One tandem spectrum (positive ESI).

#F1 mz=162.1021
>33%: 133.0767 [C8H9N2+ (CH3N lost)]. 8-33%: 91.9680 93.0525 119.0546 131.0621 [C8H7N2+ (CH5N lost)] 132.0781 134.0829 145.0766 [C9H9N2+ (NH3 lost)] 146.0845 147.0599. <8%: 60.9596 134.9975 141.8137.
Result: C9H12N3+; most likely C9H11N3 as [M+H]+. No structure assigned. (p = 0.91). It comes off at 27 s.

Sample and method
Instrument: impact
Run details: method: injection 20 uL; extract: carbon solid-phase filter; material: sea surface water
Project: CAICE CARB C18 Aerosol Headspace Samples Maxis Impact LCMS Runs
